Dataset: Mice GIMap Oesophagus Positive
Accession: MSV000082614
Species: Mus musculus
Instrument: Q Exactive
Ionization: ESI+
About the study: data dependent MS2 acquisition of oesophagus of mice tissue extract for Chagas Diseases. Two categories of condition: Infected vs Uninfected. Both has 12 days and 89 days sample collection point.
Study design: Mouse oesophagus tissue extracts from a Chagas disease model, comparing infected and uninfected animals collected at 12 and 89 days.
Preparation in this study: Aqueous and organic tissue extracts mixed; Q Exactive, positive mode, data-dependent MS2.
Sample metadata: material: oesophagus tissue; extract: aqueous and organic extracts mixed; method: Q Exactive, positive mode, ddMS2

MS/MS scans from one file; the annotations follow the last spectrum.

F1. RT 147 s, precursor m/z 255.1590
55.055 (4%)
57.034 (11%) "C3H5O+ (C11H18O3 lost)"
67.054 (10%) "C5H7+ (C9H16O4 lost)"
69.070 (5%) "C5H9+ (C9H14O4 lost)"
71.049 (100%) "C4H7O+ (C10H16O3 lost)"
79.054 (10%) "C6H7+ (C8H16O4 lost)"
81.070 (8%) "C6H9+ (C8H14O4 lost)"
83.085 (3%)
85.028 (62%) "C4H5O2+ (C10H18O2 lost)"
91.054 (4%) "C7H7+ (C7H16O4 lost)"
93.070 (14%) "C7H9+ (C7H14O4 lost)"
95.085 (15%) "C7H11+ (C7H12O4 lost)"
97.065 (4%) "C6H9O+ (C8H14O3 lost)"
107.085 (7%) "C8H11+ (C6H12O4 lost)"
109.101 (3%)
121.101 (6%)
135.117 (13%) "C10H15+ (C4H8O4 lost)"
139.112 (5%) "C9H15O+ (C5H8O3 lost)"
153.127 (23%) "C10H17O+ (C4H6O3 lost)"
163.112 (4%)
181.122 (11%) "C11H17O2+ (C3H6O2 lost)"
255.158 (25%) "precursor"
F2. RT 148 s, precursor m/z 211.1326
55.055 (27%) "C4H7+ (C8H12O3 lost)"
67.054 (47%) "C5H7+ (C7H12O3 lost)"
79.054 (31%) "C6H7+ (C6H12O3 lost)"
81.033 (51%) "C5H5O+ (C7H14O2 lost)"
81.070 (31%) "C6H9+ (C6H10O3 lost)"
83.049 (33%) "C5H7O+ (C7H12O2 lost)"
83.085 (19%) "C6H11+ (C6H8O3 lost)"
91.054 (100%) "C7H7+ (C5H12O3 lost)"
93.070 (17%) "C7H9+ (C5H10O3 lost)"
95.049 (28%) "C6H7O+ (C6H12O2 lost)"
95.085 (14%) "C7H11+ (C5H8O3 lost)"
105.070 (50%) "C8H9+ (C4H10O3 lost)"
109.065 (12%) "C7H9O+ (C5H10O2 lost)"
111.044 (15%) "C6H7O2+ (C6H12O lost)"
117.070 (30%) "C9H9+ (C3H10O3 lost)"
119.085 (18%) "C9H11+ (C3H8O3 lost)"
133.101 (92%) "C10H13+ (C2H6O3 lost)"
147.117 (12%) "C11H15+ (CH2O2 + H2O lost)"
161.096 (17%) "C11H13O+ (CH6O2 lost)"
175.112 (13%) "C12H15O+ (2 H2O lost)"
193.122 (34%) "C12H17O2+ (H2O lost)"
211.133 (18%) "precursor"
F3. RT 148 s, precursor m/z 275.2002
55.055 (9%) "C4H7+"
67.054 (14%) "C5H7+"
69.070 (6%) "C5H9+"
79.054 (14%) "C6H7+ (C12H20O2 lost)"
81.070 (13%) "C6H9+ (C12H18O2 lost)"
91.054 (26%) "C7H7+ (C11H20O2 lost)"
93.070 (14%) "C7H9+ (C11H18O2 lost)"
95.085 (14%) "C7H11+ (C11H16O2 lost)"
105.070 (36%) "C8H9+ (C10H18O2 lost)"
107.049 (5%) "C7H7O+ (C11H20O lost)"
107.085 (9%) "C8H11+ (C10H16O2 lost)"
109.101 (6%) "C8H13+ (C10H14O2 lost)"
117.070 (9%) "C9H9+ (C9H18O2 lost)"
119.085 (24%) "C9H11+ (C9H16O2 lost)"
121.101 (5%)
131.086 (11%) "C10H11+ (C8H16O2 lost)"
133.101 (22%) "C10H13+ (C8H14O2 lost)"
145.101 (10%) "C11H13+ (C7H14O2 lost)"
147.117 (18%) "C11H15+ (C7H12O2 lost)"
159.117 (7%) "C12H15+ (C6H12O2 lost)"
257.190 (8%) "C18H25O+ (H2O lost)"
275.200 (100%) "precursor"
F4. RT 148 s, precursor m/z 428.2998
55.055 (12%) "C4H7+"
67.054 (24%) "C5H7+"
69.070 (11%) "C5H9+"
71.086 (12%) "C5H11+"
79.054 (19%) "C6H7+"
81.070 (22%) "C6H9+"
91.054 (15%) "C7H7+"
93.070 (24%) "C7H9+"
95.085 (15%) "C7H11+"
105.070 (15%) "C8H9+"
107.085 (14%) "C8H11+"
119.086 (11%) "C9H11+"
259.206 (18%)
276.232 (59%) "C18H30NO+ (C5H12O5 lost)"
277.216 (13%) "C18H29O2+ (C5H13NO4 lost)"
294.242 (26%) "C18H32NO2+ (C5H10O4 lost)"
318.242 (16%) "C20H32NO2+ (C3H10O4 lost)"
350.268 (9%) "C21H36NO3+ (C2H6O3 lost)"
368.279 (67%) "C21H38NO4+ (C2H4O2 lost)"
392.279 (15%) "C23H38NO4+ (2 H2O lost)"
410.290 (100%) "C23H40NO5+ (H2O lost)"
428.301 (85%) "precursor"
F5. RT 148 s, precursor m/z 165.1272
55.055 (6%) "C4H7+ (C7H10O lost)"
57.034 (9%) "C3H5O+ (C8H12 lost)"
67.054 (20%) "C5H7+ (C6H10O lost)"
69.070 (5%) "C5H9+ (C6H8O lost)"
79.054 (31%) "C6H7+ (C5H10O lost)"
81.034 (15%) "C5H5O+ (C6H12 lost)"
81.070 (100%) "C6H9+ (C5H8O lost)"
91.054 (24%) "C7H7+ (C4H10O lost)"
93.070 (19%) "C7H9+ (C4H8O lost)"
95.049 (8%) "C6H7O+ (C5H10 lost)"
95.085 (17%) "C7H11+ (C4H6O lost)"
97.065 (8%) "C6H9O+ (C5H8 lost)"
105.070 (33%) "C8H9+ (C3H8O lost)"
107.085 (10%) "C8H11+ (C3H6O lost)"
109.065 (8%) "C7H9O+ (C4H8 lost)"
119.085 (31%) "C9H11+ (C2H6O lost)"
121.065 (10%) "C8H9O+ (C3H8 lost)"
121.101 (14%)
123.080 (14%) "C8H11O+ (C3H6 lost)"
137.096 (7%) "C9H13O+ (C2H4 lost)"
147.117 (31%) "C11H15+ (H2O lost)"
165.127 (32%) "precursor"
F6. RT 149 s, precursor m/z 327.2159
55.055 (32%) "C4H7+"
57.034 (28%)
67.054 (47%) "C5H7+"
69.070 (21%) "C5H9+"
79.054 (45%) "C6H7+"
81.070 (60%) "C6H9+"
83.049 (23%) "C5H7O+"
91.054 (41%) "C7H7+"
93.070 (45%) "C7H9+"
95.085 (61%) "C7H11+"
105.070 (38%) "C8H9+"
107.049 (20%) "C7H7O+"
107.085 (30%) "C8H11+"
109.065 (24%) "C7H9O+"
117.070 (19%) "C9H9+"
119.085 (29%) "C9H11+"
123.080 (20%) "C8H11O+"
131.085 (24%) "C10H11+ (C8H20O5 lost)"
149.096 (19%) "C10H13O+ (C8H18O4 lost)"
273.185 (43%) "C18H25O2+ (3 H2O lost)"
291.195 (100%) "C18H27O3+ (2 H2O lost)"
309.205 (48%) "C18H29O4+ (H2O lost)"
F7. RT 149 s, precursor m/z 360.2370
55.055 (17%) "C4H7+"
67.054 (20%) "C5H7+"
69.070 (14%) "C5H9+"
70.029 (100%) "C3H4NO+"
79.054 (18%) "C6H7+"
81.070 (23%) "C6H9+"
84.044 (14%) "C4H6NO+"
86.096 (11%) "C5H12N+"
88.039 (13%) "C3H6NO2+"
91.054 (13%) "C7H7+"
93.070 (15%) "C7H9+"
95.086 (20%) "C7H11+"
96.044 (12%) "C5H6NO+"
100.039 (31%) "C4H6NO2+"
107.049 (10%) "C7H7O+"
114.128 (11%) "C7H16N+"
128.107 (19%) "C7H14NO+"
130.123 (14%) "C7H16NO+"
132.102 (10%) "C6H14NO2+"
174.113 (10%) "C8H16NO3+ (C10H18O3 lost)"
314.232 (11%) "C17H32NO4+ (CH2O2 lost)"
360.241 (43%) "precursor"
F8. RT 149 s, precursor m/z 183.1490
55.055 (9%) "C4H7+ (C6H12N2O lost)"
57.070 (43%) "C4H9+ (C6H10N2O lost)"
67.054 (1%)
72.081 (100%) "C4H10N+ (C6H9NO lost)"
79.054 (1%)
81.070 (2%)
83.049 (11%) "C5H7O+ (C5H12N2 lost)"
84.081 (3%)
91.054 (1%)
95.049 (1%)
95.085 (2%)
100.076 (89%) "C5H10NO+ (C5H9N lost)"
105.070 (1%)
109.065 (1%)
113.963 (1%)
119.085 (1%)
121.065 (1%)
123.080 (3%)
137.096 (1%)
156.138 (5%) "C9H18NO+ (HCN lost)"
165.091 (1%)
183.149 (2%) "precursor"
F9. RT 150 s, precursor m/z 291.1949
55.055 (13%) "C4H7+"
67.054 (18%) "C5H7+"
79.054 (22%) "C6H7+"
81.070 (19%) "C6H9+"
91.054 (24%) "C7H7+"
93.070 (23%) "C7H9+ (C11H18O3 lost)"
95.085 (13%) "C7H11+ (C11H16O3 lost)"
105.070 (21%) "C8H9+ (C10H18O3 lost)"
107.049 (10%) "C7H7O+ (C11H20O2 lost)"
107.085 (17%) "C8H11+ (C10H16O3 lost)"
109.065 (10%) "C7H9O+ (C11H18O2 lost)"
117.070 (13%) "C9H9+ (C9H18O3 lost)"
119.085 (21%) "C9H11+ (C9H16O3 lost)"
131.085 (19%) "C10H11+ (C8H16O3 lost)"
135.080 (11%) "C9H11O+ (C9H16O2 lost)"
145.101 (15%) "C11H13+ (C7H14O3 lost)"
147.080 (17%) "C10H11O+ (C8H16O2 lost)"
149.096 (14%) "C10H13O+ (C8H14O2 lost)"
161.096 (11%) "C11H13O+ (C7H14O2 lost)"
163.112 (17%) "C11H15O+ (C7H12O2 lost)"
273.185 (55%) "C18H25O2+ (H2O lost)"
291.195 (100%) "precursor"
F10. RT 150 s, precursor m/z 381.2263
55.055 (23%) "C4H7+"
57.034 (25%) "C3H5O+"
67.054 (30%) "C5H7+"
79.054 (33%) "C6H7+"
81.070 (46%) "C6H9+"
91.054 (27%) "C7H7+"
93.070 (31%) "C7H9+"
95.085 (27%) "C7H11+"
97.101 (17%) "C7H13+"
105.070 (18%) "C8H9+"
107.085 (28%) "C8H11+"
109.065 (25%) "C7H9O+"
119.085 (21%) "C9H11+"
121.065 (14%) "C8H9O+"
125.096 (16%) "C8H13O+"
135.080 (19%) "C9H11O+"
137.096 (15%) "C9H13O+"
235.169 (16%) "C15H23O2+ (C6H10O4 lost)"
271.169 (21%) "C18H23O2+ (C3H10O4 lost)"
289.180 (69%) "C18H25O3+ (C3H8O3 lost)"
363.217 (14%) "C21H31O5+ (H2O lost)"
381.227 (100%) "precursor"
F11. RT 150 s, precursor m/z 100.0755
53.003 (2%)
53.039 (3%)
55.018 (1%)
55.055 (100%) "C4H7+ (CH3NO lost)"
57.070 (66%) "C4H9+ (HNCO lost)"
72.044 (2%)
72.081 (6%) "C4H10N+ (CO lost)"
82.065 (2%)
83.013 (2%)
83.049 (66%) "C5H7O+ (NH3 lost)"
83.086 (2%)
100.076 (88%) "precursor"
F12. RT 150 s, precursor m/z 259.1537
55.018 (7%) "C3H3O+"
55.055 (74%) "C4H7+"
57.034 (24%) "C3H5O+"
67.054 (25%) "C5H7+ (C8H16O5 lost)"
69.034 (8%) "C4H5O+ (C9H18O4 lost)"
69.070 (14%) "C5H9+ (C8H14O5 lost)"
79.054 (28%) "C6H7+ (C7H16O5 lost)"
81.070 (20%) "C6H9+ (C7H14O5 lost)"
83.085 (34%) "C6H11+ (C7H12O5 lost)"
91.054 (7%) "C7H7+ (C6H16O5 lost)"
93.070 (16%) "C7H9+ (C6H14O5 lost)"
97.101 (98%) "C7H13+ (C6H10O5 lost)"
107.085 (37%) "C8H11+ (C5H12O5 lost)"
125.096 (97%) "C8H13O+ (C5H10O4 lost)"
135.080 (17%) "C9H11O+ (C4H12O4 lost)"
153.091 (14%) "C9H13O2+ (C4H10O3 lost)"
157.122 (7%) "C9H17O2+ (C4H6O3 lost)"
171.101 (30%) "C9H15O3+ (C4H8O2 lost)"
185.117 (16%) "C10H17O3+ (C3H6O2 lost)"
189.112 (36%) "C9H17O4+ (C4H6O lost)"
203.128 (48%) "C10H19O4+ (C3H4O lost)"
259.153 (100%) "precursor"
F13. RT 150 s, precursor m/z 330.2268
56.050 (2%)
67.054 (5%) "C5H7+"
69.070 (9%) "C5H9+"
70.065 (3%)
79.054 (4%)
80.049 (3%)
81.070 (7%) "C6H9+"
86.096 (13%) "C5H12N+"
93.070 (4%)
95.085 (4%) "C7H11+"
107.085 (3%)
109.101 (3%)
144.138 (5%) "C8H18NO+ (C9H14O4 lost)"
166.123 (4%)
184.133 (8%) "C10H18NO2+ (C7H14O3 lost)"
196.133 (3%)
210.149 (3%)
252.196 (40%) "C15H26NO2+ (C2H6O3 lost)"
266.211 (4%) "C16H28NO2+ (CH2O2 + H2O lost)"
270.206 (11%) "C15H28NO3+ (C2H4O2 lost)"
284.222 (100%) "C16H30NO3+ (CH2O2 lost)"
330.227 (60%) "precursor"
F14. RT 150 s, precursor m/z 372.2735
55.055 (56%) "C4H7+"
67.054 (42%) "C5H7+"
69.070 (20%) "C5H9+"
71.086 (53%) "C5H11+"
79.054 (33%) "C6H7+"
81.070 (41%) "C6H9+"
83.085 (29%) "C6H11+"
91.054 (20%) "C7H7+"
93.070 (35%) "C7H9+"
95.085 (25%) "C7H11+"
97.101 (54%) "C7H13+"
99.080 (26%) "C6H11O+"
105.070 (16%) "C8H9+"
107.085 (27%) "C8H11+"
125.096 (44%) "C8H13O+"
161.132 (16%) "C12H17+"
171.102 (29%) "C9H15O3+"
189.112 (42%) "C9H17O4+ (C11H21NO lost)"
277.216 (60%) "C18H29O2+ (C2H9NO3 lost)"
293.192 (17%)
294.242 (100%) "C18H32NO2+ (C2H6O3 lost)"
311.204 (24%)
F15. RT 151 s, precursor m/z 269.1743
55.055 (19%) "C4H7+"
57.034 (32%) "C3H5O+"
67.054 (75%) "C5H7+"
69.070 (26%) "C5H9+"
79.054 (44%) "C6H7+ (C9H18O4 lost)"
81.070 (100%) "C6H9+ (C9H16O4 lost)"
83.085 (18%) "C6H11+ (C9H14O4 lost)"
91.054 (28%) "C7H7+ (C8H18O4 lost)"
93.070 (72%) "C7H9+ (C8H16O4 lost)"
95.085 (25%) "C7H11+ (C8H14O4 lost)"
97.065 (16%) "C6H9O+ (C9H16O3 lost)"
107.085 (34%) "C8H11+ (C7H14O4 lost)"
117.070 (12%) "C9H9+ (C6H16O4 lost)"
121.101 (19%)
131.085 (15%) "C10H11+ (C5H14O4 lost)"
133.101 (13%) "C10H13+ (C5H12O4 lost)"
135.117 (12%) "C10H15+ (C5H10O4 lost)"
149.132 (42%) "C11H17+ (C4H8O4 lost)"
159.117 (28%) "C12H15+ (C3H10O4 lost)"
177.127 (16%) "C12H17O+ (C3H8O3 lost)"
195.138 (16%) "C12H19O2+ (C3H6O2 lost)"
269.174 (85%) "precursor"
F16. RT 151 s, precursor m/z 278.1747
55.055 (2%)
67.054 (4%)
69.070 (2%)
79.054 (2%)
81.070 (2%)
91.054 (5%) "C7H7+ (C9H17NO3 lost)"
93.070 (3%)
95.085 (4%) "C7H11+ (C9H13NO3 lost)"
103.054 (6%) "C8H7+ (C8H17NO3 lost)"
105.070 (5%) "C8H9+ (C8H15NO3 lost)"
117.070 (2%)
118.065 (3%)
119.073 (16%) "C8H9N+•"
120.081 (26%) "C8H10N+ (C8H14O3 lost)"
130.065 (9%) "C9H8N+ (C7H16O3 lost)"
132.081 (2%)
144.081 (3%)
158.096 (2%)
204.175 (2%)
214.159 (13%) "C15H20N+ (CH2O2 + H2O lost)"
232.170 (100%) "C15H22NO+ (CH2O2 lost)"
278.174 (32%) "precursor"
F17. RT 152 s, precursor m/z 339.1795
55.055 (63%) "C4H7+"
57.034 (42%) "C3H5O+"
67.054 (100%) "C5H7+"
69.070 (45%) "C5H9+"
79.054 (94%) "C6H7+"
81.070 (99%) "C6H9+"
91.054 (88%) "C7H7+"
93.070 (82%) "C7H9+"
95.049 (63%) "C6H7O+"
95.086 (70%) "C7H11+"
105.070 (63%) "C8H9+"
107.085 (57%) "C8H11+"
109.065 (51%) "C7H9O+"
119.086 (42%) "C9H11+"
123.080 (47%) "C8H11O+"
131.085 (45%) "C10H11+"
135.081 (47%) "C9H11O+"
151.075 (70%) "C9H11O2+ (C9H16O4 lost)"
289.177 (48%)
307.212 (42%)
321.228 (93%)
339.181 (70%) "precursor"
F18. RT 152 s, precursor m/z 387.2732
55.055 (72%) "C4H7+"
57.034 (25%) "C3H5O+"
67.054 (100%) "C5H7+"
69.070 (34%) "C5H9+"
71.086 (54%) "C5H11+"
79.054 (45%) "C6H7+"
81.070 (77%) "C6H9+"
83.085 (39%) "C6H11+"
91.054 (25%) "C7H7+"
93.070 (48%) "C7H9+"
95.085 (38%) "C7H11+"
97.101 (39%) "C7H13+"
99.080 (24%) "C6H11O+"
107.085 (35%) "C8H11+"
109.101 (65%) "C8H13+"
125.096 (30%) "C8H13O+"
155.106 (28%)
229.143 (68%) "C12H21O4+ (C9H18O2 lost)"
277.216 (44%)
351.253 (36%) "C21H35O4+ (2 H2O lost)"
369.263 (42%) "C21H37O5+ (H2O lost)"
387.274 (30%) "precursor"
F19. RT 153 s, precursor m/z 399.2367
55.018 (22%) "C3H3O+"
55.055 (42%) "C4H7+"
57.034 (18%) "C3H5O+"
67.054 (58%) "C5H7+"
79.054 (35%) "C6H7+"
81.070 (59%) "C6H9+"
83.049 (89%) "C5H7O+"
91.054 (51%) "C7H7+"
93.070 (37%) "C7H9+"
95.085 (30%) "C7H11+"
97.065 (18%) "C6H9O+"
105.070 (41%) "C8H9+"
107.085 (35%) "C8H11+"
109.065 (23%) "C7H9O+"
109.101 (48%) "C8H13+"
119.085 (23%) "C9H11+"
133.101 (62%) "C10H13+"
151.112 (23%) "C10H15O+"
289.179 (60%) "C18H25O3+ (C3H10O4 lost)"
307.190 (39%) "C18H27O4+ (C3H8O3 lost)"
381.226 (59%) "C21H33O6+ (H2O lost)"
399.237 (100%) "precursor"
F20. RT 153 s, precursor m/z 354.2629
55.055 (12%) "C4H7+"
60.045 (8%) "C2H6NO+"
67.054 (16%) "C5H7+"
69.070 (9%) "C5H9+"
71.086 (8%) "C5H11+"
79.054 (12%) "C6H7+"
81.070 (14%) "C6H9+"
91.054 (7%) "C7H7+"
93.070 (18%) "C7H9+"
95.085 (8%) "C7H11+"
97.101 (6%) "C7H13+"
105.070 (6%) "C8H9+"
107.085 (10%) "C8H11+"
259.206 (11%) "C18H27O+ (C2H9NO3 lost)"
274.217 (10%) "C18H28NO+ (C2H8O3 lost)"
276.232 (31%) "C18H30NO+ (C2H6O3 lost)"
277.216 (25%) "C18H29O2+ (C2H7NO2 lost)"
292.227 (8%) "C18H30NO2+ (C2H6O2 lost)"
294.242 (100%) "C18H32NO2+ (C2H4O2 lost)"
318.243 (5%) "C20H32NO2+ (2 H2O lost)"
336.253 (15%) "C20H34NO3+ (H2O lost)"
354.263 (88%) "precursor"
F21. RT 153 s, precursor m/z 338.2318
55.055 (15%) "C4H7+"
67.054 (17%) "C5H7+"
69.070 (14%) "C5H9+"
79.054 (21%) "C6H7+"
81.070 (21%) "C6H9+"
91.054 (23%) "C7H7+"
93.070 (19%) "C7H9+"
94.065 (20%) "C6H8N+"
95.049 (12%) "C6H7O+"
95.085 (14%) "C7H11+"
96.081 (35%) "C6H10N+"
105.070 (16%) "C8H9+"
107.086 (20%) "C8H11+"
110.060 (14%) "C6H8NO+"
122.096 (19%) "C8H12N+"
123.080 (33%) "C8H11O+"
124.076 (14%) "C7H10NO+"
150.091 (13%) "C9H12NO+ (C10H20O3 lost)"
152.107 (15%) "C9H14NO+ (C10H18O3 lost)"
306.206 (30%) "C18H28NO3+ (CH4O lost)"
320.222 (91%) "C19H30NO3+ (H2O lost)"
338.232 (100%) "precursor"
F22. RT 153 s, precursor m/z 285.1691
55.055 (18%) "C4H7+"
67.054 (36%) "C5H7+"
79.054 (41%) "C6H7+"
81.033 (100%) "C5H5O+"
81.070 (39%) "C6H9+"
83.085 (28%) "C6H11+"
91.054 (55%) "C7H7+ (C8H18O5 lost)"
93.070 (36%) "C7H9+ (C8H16O5 lost)"
95.049 (37%) "C6H7O+ (C9H18O4 lost)"
95.085 (18%) "C7H11+ (C8H14O5 lost)"
105.070 (30%) "C8H9+ (C7H16O5 lost)"
119.085 (25%) "C9H11+ (C6H14O5 lost)"
129.070 (21%) "C10H9+ (C5H16O5 lost)"
131.085 (19%) "C10H11+ (C5H14O5 lost)"
133.101 (34%) "C10H13+ (C5H12O5 lost)"
147.117 (22%) "C11H15+ (C4H10O5 lost)"
156.011 (27%)
157.101 (26%) "C12H13+ (C3H12O5 lost)"
175.112 (27%) "C12H15O+ (C3H10O4 lost)"
193.122 (70%) "C12H17O2+ (C3H8O3 lost)"
267.159 (51%) "C15H23O4+ (H2O lost)"
285.169 (24%) "precursor"
F23. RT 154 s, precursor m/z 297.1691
55.055 (25%) "C4H7+"
57.034 (22%) "C3H5O+"
67.054 (72%) "C5H7+"
79.054 (51%) "C6H7+"
81.033 (30%) "C5H5O+"
81.070 (77%) "C6H9+"
91.054 (41%) "C7H7+"
93.070 (56%) "C7H9+"
95.049 (42%) "C6H7O+"
95.085 (42%) "C7H11+"
105.070 (24%) "C8H9+ (C8H16O5 lost)"
107.049 (35%) "C7H7O+ (C9H18O4 lost)"
107.085 (28%) "C8H11+ (C8H14O5 lost)"
117.070 (28%) "C9H9+ (C7H16O5 lost)"
131.085 (30%) "C10H11+ (C6H14O5 lost)"
159.117 (36%) "C12H15+ (C4H10O5 lost)"
177.127 (23%) "C12H17O+ (C4H8O4 lost)"
187.112 (25%) "C13H15O+ (C3H10O4 lost)"
223.132 (28%) "C13H19O3+ (C3H6O2 lost)"
236.995 (40%)
279.157 (28%)
297.168 (100%) "precursor"
F24. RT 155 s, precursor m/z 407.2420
55.018 (11%) "C3H3O+"
67.054 (18%) "C5H7+"
71.086 (24%) "C5H11+"
79.054 (22%) "C6H7+"
81.070 (18%) "C6H9+"
91.054 (24%) "C7H7+"
93.070 (15%) "C7H9+"
95.049 (13%) "C6H7O+"
95.085 (11%) "C7H11+"
99.080 (12%) "C6H11O+"
105.070 (18%) "C8H9+"
107.049 (14%) "C7H7O+"
117.070 (13%) "C9H9+"
121.065 (11%) "C8H9O+"
129.055 (13%) "C6H9O3+"
129.070 (13%) "C10H9+"
131.086 (14%) "C10H11+"
217.122 (11%) "C14H17O2+ (C9H18O4 lost)"
297.184 (13%) "C20H25O2+ (C3H10O4 lost)"
315.195 (21%) "C20H27O3+ (C3H8O3 lost)"
389.233 (12%) "C23H33O5+ (H2O lost)"
407.241 (100%) "precursor"
F25. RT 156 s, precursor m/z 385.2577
55.018 (53%) "C3H3O+"
55.055 (64%) "C4H7+"
57.034 (24%) "C3H5O+"
67.054 (89%) "C5H7+"
69.070 (28%) "C5H9+"
71.086 (33%) "C5H11+"
79.054 (43%) "C6H7+"
81.070 (49%) "C6H9+"
83.085 (33%) "C6H11+"
91.054 (37%) "C7H7+"
93.070 (47%) "C7H9+"
95.049 (25%) "C6H7O+"
95.085 (51%) "C7H11+"
109.101 (52%) "C8H13+"
111.080 (34%) "C7H11O+"
119.085 (25%) "C9H11+"
155.107 (27%) "C9H15O2+"
229.143 (35%) "C12H21O4+ (C9H16O2 lost)"
275.200 (100%) "C18H27O2+ (C3H10O4 lost)"
293.211 (62%) "C18H29O3+ (C3H8O3 lost)"
367.247 (46%) "C21H35O5+ (H2O lost)"
385.258 (48%) "precursor"

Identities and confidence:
F1 (255.1590): The ion is C14H23O4+. Estimated probability 0.96.
F2 (211.1326): The ion is C12H19O3+.
F3 (275.2002): The ion is C18H27O2+.
F4 (428.2998): The ion is C23H42NO6+.
F5 (165.1272): The ion is C11H17O+.
F6 (327.2159): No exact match. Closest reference: FA 18:2;O3 ([M+H-H2O]+ 311.2217), shifted by +15.9949 (+O). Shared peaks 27, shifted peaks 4. That gives C18H31O5+. Treat the relationship as a lead only.
F7 (360.2370): Best ion formula, uncertain: C18H34NO6+.
F8 (183.1490): The ion is C10H19N2O+. Estimated probability 1.00.
F9 (291.1949): The ion is C18H27O3+. May be an in-source fragment of F6.
F10 (381.2263): Best ion formula, uncertain: C21H33O6+.
F11 (100.0755): The ion is C5H10NO+. Estimated probability 1.00.
F12 (259.1537): Ion C13H23O5+, likely [M+H]+ of C13H22O5; structure open. Estimated probability 0.87.
Possible structures for C13H22O5 [M+H]+ (probability): COC(=O)CCCCCCCC(=O)OCC1CO1 (in silico) 0.05; 9-[(3-methyloxiran-2-yl)methoxy]-9-oxononanoic acid, CC1OC1COC(=O)CCCCCCCC(=O)O 0.04; 10-(oxiran-2-ylmethoxy)-10-oxodecanoic acid, O=C(O)CCCCCCCCC(=O)OCC1CO1 0.03; other 0.88
F13 (330.2268): Ion C17H32NO5+, likely [M+H]+ of C17H31NO5; structure open.
F14 (372.2735): Ion C20H38NO5+, likely [M+H]+ of C20H37NO5; structure open. Estimated probability 0.78.
F15 (269.1743): The ion is C15H25O4+.
F16 (278.1747): Ion C16H24NO3+, likely [M+H]+ of C16H23NO3; structure open.
Possible structures for C16H23NO3 [M+H]+ (probability): CCCCCC(=O)CNC(Cc1ccccc1)C(=O)O (in silico) 0.18; other 0.82
F17 (339.1795): The ion is C18H27O6+.
F18 (387.2732): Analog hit: 16-hydroxypalmitic acid | O=C(O)CCCCCCCCCCCCCCCO | [M+H-H2O]+ | delta +132.0423 | +C5H8O4. (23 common, 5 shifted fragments) Ion formula C21H39O6+. The formula is firmer than the structure.
F19 (399.2367): The ion is C21H35O7+. Estimated probability 0.99.
F20 (354.2629): The ion is C20H36NO4+. Estimated probability 1.00.
F21 (338.2318): The ion is C19H32NO4+. Estimated probability 1.00.
F22 (285.1691): The ion is C15H25O5+. Estimated probability 1.00.
F23 (297.1691): The ion is C16H25O5+.
F24 (407.2420): Level 4: C23H35O6+.
F25 (385.2577): The ion is C21H37O6+.
